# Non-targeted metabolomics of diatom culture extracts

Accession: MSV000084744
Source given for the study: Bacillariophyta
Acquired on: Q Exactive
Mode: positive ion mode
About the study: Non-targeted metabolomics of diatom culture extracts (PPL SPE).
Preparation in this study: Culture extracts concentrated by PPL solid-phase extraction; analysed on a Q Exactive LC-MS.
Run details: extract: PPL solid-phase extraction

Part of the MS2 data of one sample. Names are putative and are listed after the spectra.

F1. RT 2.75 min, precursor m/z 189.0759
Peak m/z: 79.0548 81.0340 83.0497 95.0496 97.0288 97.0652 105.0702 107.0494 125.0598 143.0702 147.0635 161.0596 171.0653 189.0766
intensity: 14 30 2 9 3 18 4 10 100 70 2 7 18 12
annotation: [C6H7+] [C5H5O+] - [C6H7O+ loss of C2H6O4] - [C6H9O+ loss of C2H4O4] - [C7H7O+ loss of CH6O4] [C7H9O2+ loss of CH2O2 + H2O] [C7H11O3+ loss of CH2O2] - - [C8H11O4+ loss of H2O] [precursor]
F2. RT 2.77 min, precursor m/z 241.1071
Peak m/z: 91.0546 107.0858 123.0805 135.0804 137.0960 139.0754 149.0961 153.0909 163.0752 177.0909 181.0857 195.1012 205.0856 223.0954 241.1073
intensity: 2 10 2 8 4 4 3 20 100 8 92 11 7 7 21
annotation: - [C8H11+] - - [C9H13O+] - - [C9H13O2+ loss of C3H4O3] [C10H11O2+ loss of C2H6O3] [C11H13O2+ loss of CH2O2 + H2O] [C10H13O3+ loss of C2H4O2] [C11H15O3+ loss of CH2O2] [C12H13O3+ loss of 2 H2O] - [precursor]
F3. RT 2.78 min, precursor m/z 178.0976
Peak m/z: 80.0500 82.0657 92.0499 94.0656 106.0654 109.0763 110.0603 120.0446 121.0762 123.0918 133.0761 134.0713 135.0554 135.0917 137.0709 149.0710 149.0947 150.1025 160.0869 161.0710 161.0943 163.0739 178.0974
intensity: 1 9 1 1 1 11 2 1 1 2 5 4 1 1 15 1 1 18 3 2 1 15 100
annotation: - [C5H8N+ loss of C4H4N2O] [C6H6N+ loss of C3H6N2O] [C6H8N+ loss of C3H4N2O] [C7H8N+ loss of C2H4N2O] [C6H9N2+ loss of C3H3NO] [C6H8NO+ loss of C3H4N2] [C7H6NO+ loss of C2H6N2] [C7H9N2+ loss of C2H3NO] - [C8H9N2+ loss of CH3NO] [C7H8N3+ loss of C2H4O] - - [C7H9N2O+ loss of C2H3N] - - [C8H12N3+ loss of CO] [C9H10N3+ loss of H2O] [C9H9N2O+ loss of NH3] - [C8H9N3O+•] [precursor]
F4. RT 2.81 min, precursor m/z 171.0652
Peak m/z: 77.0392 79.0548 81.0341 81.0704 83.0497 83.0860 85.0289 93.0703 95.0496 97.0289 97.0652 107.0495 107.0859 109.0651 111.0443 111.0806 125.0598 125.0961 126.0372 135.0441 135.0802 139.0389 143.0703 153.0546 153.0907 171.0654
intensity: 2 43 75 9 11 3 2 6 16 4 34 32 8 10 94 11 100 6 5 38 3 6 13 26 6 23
annotation: - [C6H7+ loss of C2H4O4] [C5H5O+ loss of C3H6O3] [C6H9+ loss of C2H2O4] [C5H7O+ loss of C3H4O3] - - [C7H9+ loss of CH2O4] [C6H7O+ loss of C2H4O3] - [C6H9O+ loss of C2H2O3] [C7H7O+ loss of CH2O2 + H2O] - [C7H9O+ loss of CH2O3] [C6H7O2+ loss of C2H4O2] - [C7H9O2+ loss of CH2O2] - - [C8H7O2+ loss of 2 H2O] - [C7H7O3+ loss of CH4O] [C7H11O3+ loss of CO] [C8H9O3+ loss of H2O] - [precursor]
F5. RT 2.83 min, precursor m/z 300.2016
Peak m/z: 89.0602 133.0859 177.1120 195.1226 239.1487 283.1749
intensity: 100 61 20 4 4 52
annotation: [C4H9O2+ (piece *CCOCCO)] - - - - [C12H27O7+ loss of NH3]
F6. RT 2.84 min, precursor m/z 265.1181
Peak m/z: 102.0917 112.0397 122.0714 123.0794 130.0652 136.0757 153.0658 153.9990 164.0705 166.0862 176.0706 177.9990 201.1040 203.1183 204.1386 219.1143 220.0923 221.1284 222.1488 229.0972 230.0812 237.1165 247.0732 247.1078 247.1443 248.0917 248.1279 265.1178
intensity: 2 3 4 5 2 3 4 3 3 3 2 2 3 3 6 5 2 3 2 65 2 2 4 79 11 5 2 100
annotation: - - - - - - [C7H9N2O2+] - - [C9H12NO2+ loss of C4H5NO2] - - - - - - - - - [C13H13N2O2+ loss of 2 H2O] - - - [C13H15N2O3+ loss of H2O] - [C13H14NO4+ loss of NH3] - [precursor]
F7. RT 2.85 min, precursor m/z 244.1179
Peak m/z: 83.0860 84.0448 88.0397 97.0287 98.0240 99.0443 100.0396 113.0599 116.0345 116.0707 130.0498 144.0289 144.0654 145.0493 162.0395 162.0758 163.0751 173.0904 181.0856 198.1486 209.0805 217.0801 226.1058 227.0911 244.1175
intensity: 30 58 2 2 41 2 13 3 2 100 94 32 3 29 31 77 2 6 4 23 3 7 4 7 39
annotation: [C6H11+] [C4H6NO+] - - [C4H4NO2+] - [C4H6NO2+] - - [C5H10NO2+] [C5H8NO3+] [C5H6NO4+] - [C6H9O4+ loss of C5H9NO] [C5H8NO5+ loss of C6H10] [C6H12NO4+ loss of C5H6O] - - - - - - - [C11H15O5+ loss of NH3] [precursor]
F8. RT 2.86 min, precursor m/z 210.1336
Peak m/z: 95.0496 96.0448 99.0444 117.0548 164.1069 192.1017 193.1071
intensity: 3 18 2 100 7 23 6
annotation: - - - [C5H9O3+ loss of C3H11NO2] - - -
F9. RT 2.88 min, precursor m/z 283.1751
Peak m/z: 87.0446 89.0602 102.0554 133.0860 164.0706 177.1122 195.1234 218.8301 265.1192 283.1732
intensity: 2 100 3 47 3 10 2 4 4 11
annotation: [C4H7O2+] [C4H9O2+ (piece *CCOCCO)] - - - [C8H17O4+ (piece *CCOCCOCCOCCO)] [C8H19O5+ (piece *OCCOCCOCCOCCO)] - - [precursor]
F10. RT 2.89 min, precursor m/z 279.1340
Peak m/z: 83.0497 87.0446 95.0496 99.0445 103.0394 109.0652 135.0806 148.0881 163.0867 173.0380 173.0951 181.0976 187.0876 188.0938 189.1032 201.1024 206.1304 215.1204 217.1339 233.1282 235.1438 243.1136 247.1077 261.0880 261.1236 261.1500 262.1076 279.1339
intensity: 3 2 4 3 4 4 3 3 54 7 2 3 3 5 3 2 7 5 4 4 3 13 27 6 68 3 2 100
annotation: - - [C6H7O+] [C5H7O2+] [C4H7O3+] [C7H9O+] - - [C9H11N2O+] - - [C9H13N2O2+ loss of C5H6O2] [C11H11N2O+ loss of C3H8O3] - - - [C13H18O2+•] - [C13H17N2O+ loss of CH2O3] [C13H17N2O2+ loss of CH2O2] [C13H19N2O2+ loss of CO2] [C14H15N2O2+ loss of 2 H2O] [C13H15N2O3+ loss of CH4O] - [C14H17N2O3+ loss of H2O] - - [precursor]
F11. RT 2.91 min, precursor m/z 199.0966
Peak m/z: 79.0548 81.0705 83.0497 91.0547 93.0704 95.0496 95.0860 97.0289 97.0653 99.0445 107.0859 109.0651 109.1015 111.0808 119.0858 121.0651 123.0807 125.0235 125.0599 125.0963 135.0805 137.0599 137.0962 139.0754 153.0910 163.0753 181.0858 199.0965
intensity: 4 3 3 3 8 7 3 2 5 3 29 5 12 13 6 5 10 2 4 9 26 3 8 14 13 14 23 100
annotation: [C6H7+] [C6H9+] [C5H7O+] [C7H7+] [C7H9+] [C6H7O+] [C7H11+] [C5H5O2+] [C6H9O+] [C5H7O2+] [C8H11+ loss of C2H4O4] [C7H9O+ loss of C3H6O3] [C8H13+ loss of C2H2O4] [C7H11O+ loss of C3H4O3] [C9H11+ loss of CH4O4] [C8H9O+ loss of C2H6O3] - [C6H5O3+ loss of C4H10O] [C7H9O2+ loss of C3H6O2] [C8H13O+ loss of C2H2O3] - [C8H9O2+ loss of C2H6O2] [C9H13O+ loss of CH2O3] [C8H11O2+ loss of C2H4O2] [C9H13O2+ loss of CH2O2] [C10H11O2+ loss of 2 H2O] [C10H13O3+ loss of H2O] [precursor]
F12. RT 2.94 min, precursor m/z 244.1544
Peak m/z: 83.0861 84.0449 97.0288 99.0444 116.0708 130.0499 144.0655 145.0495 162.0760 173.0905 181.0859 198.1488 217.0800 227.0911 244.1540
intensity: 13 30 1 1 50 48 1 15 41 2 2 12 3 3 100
annotation: [C6H11+] [C4H6NO+] - - [C5H10NO2+] [C5H8NO3+] - [C6H9O4+ loss of C6H13N] [C6H12NO4+ loss of C6H10] - - [C11H20NO2+ loss of CH2O2] - - [precursor]
F13. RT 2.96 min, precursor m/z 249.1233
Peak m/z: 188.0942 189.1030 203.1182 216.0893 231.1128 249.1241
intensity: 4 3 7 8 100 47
annotation: - - [C12H15N2O+ loss of CH2O2] - [C13H15N2O2+ loss of H2O] [precursor]
F14. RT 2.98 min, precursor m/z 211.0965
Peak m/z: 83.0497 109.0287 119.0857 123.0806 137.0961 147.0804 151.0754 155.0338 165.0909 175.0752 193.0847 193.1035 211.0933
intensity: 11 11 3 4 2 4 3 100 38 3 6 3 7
annotation: [C5H7O+] [C6H5O2+] - - - [C10H11O+ loss of CH2O2 + H2O] - [C7H7O4+ loss of C4H8] [C10H13O2+ loss of CH2O2] - - - -
F15. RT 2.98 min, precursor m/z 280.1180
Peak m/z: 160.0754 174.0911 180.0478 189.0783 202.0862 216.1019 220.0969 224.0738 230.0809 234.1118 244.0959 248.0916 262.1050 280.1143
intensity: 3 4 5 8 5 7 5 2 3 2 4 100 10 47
annotation: - - - - [C12H12NO2+ loss of C2H6O3] [C13H14NO2+ loss of CH2O2 + H2O] [C12H14NO3+ loss of C2H4O2] - - - - [C13H14NO4+ loss of CH4O] - -
F16. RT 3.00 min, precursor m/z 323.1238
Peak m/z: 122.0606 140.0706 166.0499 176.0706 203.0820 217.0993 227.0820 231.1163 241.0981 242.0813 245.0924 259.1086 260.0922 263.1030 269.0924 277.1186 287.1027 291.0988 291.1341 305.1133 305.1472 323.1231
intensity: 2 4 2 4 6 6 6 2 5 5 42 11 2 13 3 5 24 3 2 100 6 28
annotation: - - - - [C11H11N2O2+] - [C13H11N2O2+ loss of C2H8O4] - [C14H13N2O2+ loss of CH6O4] [C14H12NO3+ loss of CH7NO3] [C13H13N2O3+ loss of C2H6O3] [C14H15N2O3+ loss of CH2O2 + H2O] - [C13H15N2O4+ loss of C2H4O2] - [C14H17N2O4+ loss of CH2O2] [C15H15N2O4+ loss of 2 H2O] - - [C15H17N2O5+ loss of H2O] - [precursor]
F17. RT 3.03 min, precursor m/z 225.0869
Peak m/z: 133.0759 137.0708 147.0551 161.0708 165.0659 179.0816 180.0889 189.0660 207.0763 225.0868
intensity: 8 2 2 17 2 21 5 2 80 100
annotation: [C8H9N2+ loss of C2H4O4] - - [C9H9N2O+ loss of CH2O2 + H2O] - [C9H11N2O2+ loss of CH2O2] - - [C10H11N2O3+ loss of H2O] [precursor]
F18. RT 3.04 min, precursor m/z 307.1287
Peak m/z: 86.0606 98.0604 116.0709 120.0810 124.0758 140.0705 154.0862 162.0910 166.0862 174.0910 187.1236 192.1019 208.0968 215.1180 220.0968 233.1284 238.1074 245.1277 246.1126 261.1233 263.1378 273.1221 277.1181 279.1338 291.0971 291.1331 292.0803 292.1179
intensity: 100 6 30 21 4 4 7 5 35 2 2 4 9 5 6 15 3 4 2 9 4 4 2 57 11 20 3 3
annotation: [C4H8NO+] [C5H8NO+] [C5H10NO2+] [C8H10N+] - [C7H10NO2+] [C8H12NO2+] [C10H12NO+] [C9H12NO2+] - - - [C11H14NO3+ loss of C4H5NO2] [C13H15N2O+ loss of C2H4O4] [C12H14NO3+ loss of C3H5NO2] [C13H17N2O2+ loss of C2H2O3] - - - [C14H17N2O3+ loss of CH2O2] - - - [C14H19N2O4+ loss of CO] [C14H15N2O5+ loss of CH4] - - -
F19. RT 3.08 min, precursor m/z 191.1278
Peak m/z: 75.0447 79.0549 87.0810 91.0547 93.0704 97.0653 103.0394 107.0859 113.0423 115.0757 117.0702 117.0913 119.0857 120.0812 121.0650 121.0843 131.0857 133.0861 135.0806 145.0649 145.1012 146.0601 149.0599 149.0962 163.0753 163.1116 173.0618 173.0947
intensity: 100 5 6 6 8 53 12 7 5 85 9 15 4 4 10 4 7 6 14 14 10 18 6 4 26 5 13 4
annotation: [C3H7O2+] [C6H7+] [C5H11O+] [C7H7+] [C7H9+ loss of C2H10O4] [C6H9O+ loss of C3H10O3] [C4H7O3+ loss of C5H12O] [C8H11+ loss of CH8O4] - [C6H11O2+ loss of C3H8O2] - [C6H13O2+ loss of C3H6O2] [C9H11+ loss of H8O4] - [C8H9O+ loss of CH10O3] - - - - - - - - - - - - -
F20. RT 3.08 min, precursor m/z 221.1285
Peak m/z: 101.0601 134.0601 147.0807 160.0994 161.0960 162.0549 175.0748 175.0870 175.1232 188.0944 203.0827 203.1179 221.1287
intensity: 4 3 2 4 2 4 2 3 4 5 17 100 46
annotation: [C5H9O2+] - - - - - - - [C11H15N2+ loss of CH2O2] - - [C12H15N2O+ loss of H2O] [precursor]
F21. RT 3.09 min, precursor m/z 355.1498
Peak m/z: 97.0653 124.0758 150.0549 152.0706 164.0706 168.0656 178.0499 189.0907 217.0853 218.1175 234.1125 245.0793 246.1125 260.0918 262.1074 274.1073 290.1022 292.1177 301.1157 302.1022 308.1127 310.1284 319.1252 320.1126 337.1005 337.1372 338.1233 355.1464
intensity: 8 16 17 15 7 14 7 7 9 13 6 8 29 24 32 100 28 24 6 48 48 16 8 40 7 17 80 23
annotation: [C6H9O+] [C7H10NO+] [C8H8NO2+] [C8H10NO2+] [C9H10NO2+] [C8H10NO3+] [C9H8NO3+] [C12H13O2+] [C13H13O3+] [C13H16NO2+] [C13H16NO3+] - [C14H16NO3+] [C14H14NO4+ loss of C2H9NO3] [C14H16NO4+ loss of C2H7NO3] [C15H16NO4+ loss of CH7NO3] [C15H16NO5+ loss of CH7NO2] [C15H18NO5+ loss of CH5NO2] - [C16H16NO5+ loss of 2 H2O + NH3] [C15H18NO6+ loss of CH5NO] [C15H20NO6+ loss of CH3NO] - [C16H18NO6+ loss of H2O + NH3] - - [C16H20NO7+ loss of NH3] [precursor]
F22. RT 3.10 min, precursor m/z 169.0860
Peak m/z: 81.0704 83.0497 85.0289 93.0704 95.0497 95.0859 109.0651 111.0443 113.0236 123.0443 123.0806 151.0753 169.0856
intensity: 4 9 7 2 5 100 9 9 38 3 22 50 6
annotation: - [C5H7O+ loss of C4H6O2] [C4H5O2+ loss of C5H8O] - [C6H7O+ loss of C3H6O2] [C7H11+ loss of C2H2O3] [C7H9O+ loss of C2H4O2] [C6H7O2+ loss of C3H6O] [C5H5O3+ loss of C4H8] - - [C9H11O2+ loss of H2O] [precursor]

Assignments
F1 (189.0759): The ion is C8H13O5+.
F2 (241.1071): C12H17O5+; most likely C12H16O5 as [M+H]+. No structure assigned.
F3 (178.0976): The ion is C9H12N3O+.
F4 (171.0652): The ion is C8H11O4+. Possibly an in-source product of F1.
F5 (300.2016): Best structure, with high confidence: Hexaethylene glycol, OCCOCCOCCOCCOCCOCCO (C12H26O7, [M+NH4]+). Likely class: Organooxygen compounds.
Chance of each structure for C12H26O7 [M+NH4]+: Hexaethylene glycol, OCCOCCOCCOCCOCCOCCO (95%); not listed (5%)
F6 (265.1181): The ion is C13H17N2O4+.
F7 (244.1179): Best formula C11H17NO5 as [M+H]+; not identified further.
F8 (210.1336): C8H20NO5+; most likely C8H16O5 as [M+NH4]+. No structure assigned.
F9 (283.1751): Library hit: Hexaethylene glycol; C12H26O7; [M+H]+; OCCOCCOCCOCCOCCOCCO. Class: Organic oxygen compounds / Organooxygen compounds. Co-elutes with F5, which gives this ion as a fragment: possibly formed in the source.
F10 (279.1340): Ion formula probably C14H19N2O4+.
F11 (199.0966): C10H15O4+; most likely C10H14O4 as [M+H]+. No structure assigned.
F12 (244.1544): The ion is C12H22NO4+. Likely class: Carboxylic acids and derivatives.
F13 (249.1233): C13H17N2O3+; most likely C13H16N2O3 as [M+H]+. No structure assigned.
Chance of each structure for C13H16N2O3 [M+H]+: Cc1c(N)c(O)c2c(C)c3n(c2c1O)CCC3O (5%); Cc1c(CO)c2c(n1C)C(=O)C=C(N(C)C)C2=O (5%); CC1=C(N2CC2)C(=O)C(CCO)=C(N2CC2)C1=O (3%); not listed (87%)
F14 (211.0965): C11H15O4+; most likely C11H14O4 as [M+H]+. No structure assigned.
F15 (280.1180): The ion is C14H18NO5+.
F16 (323.1238): C15H19N2O6+; most likely C15H18N2O6 as [M+H]+. No structure assigned.
F17 (225.0869): C10H13N2O4+; most likely C10H12N2O4 as [M+H]+. No structure assigned.
Chance of each structure for C10H12N2O4 [M+H]+: 3-[5-(2-carboxyethyl)pyrazin-2-yl]propanoic acid, O=C(O)CCc1cnc(CCC(=O)O)cn1 (28%); not listed (72%)
F18 (307.1287): C15H19N2O5+; most likely C15H18N2O5 as [M+H]+. No structure assigned. Likely class: Carboxylic acids and derivatives.
Chance of each structure for C15H18N2O5 [M+H]+: O=CN1CC(O)CC1C(=O)NC(Cc1ccccc1)C(=O)O (in silico) (12%); O=CNC(Cc1ccccc1)C(=O)N1CC(O)CC1C(=O)O (in silico) (3%); not listed (85%)
F19 (191.1278): The ion is C9H19O4+.
F20 (221.1285): C12H17N2O2+; most likely C12H16N2O2 as [M+H]+. No structure assigned.
F21 (355.1498): The ion is C16H23N2O7+.
F22 (169.0860): C9H13O3+; most likely C9H12O3 as [M+H]+. No structure assigned.
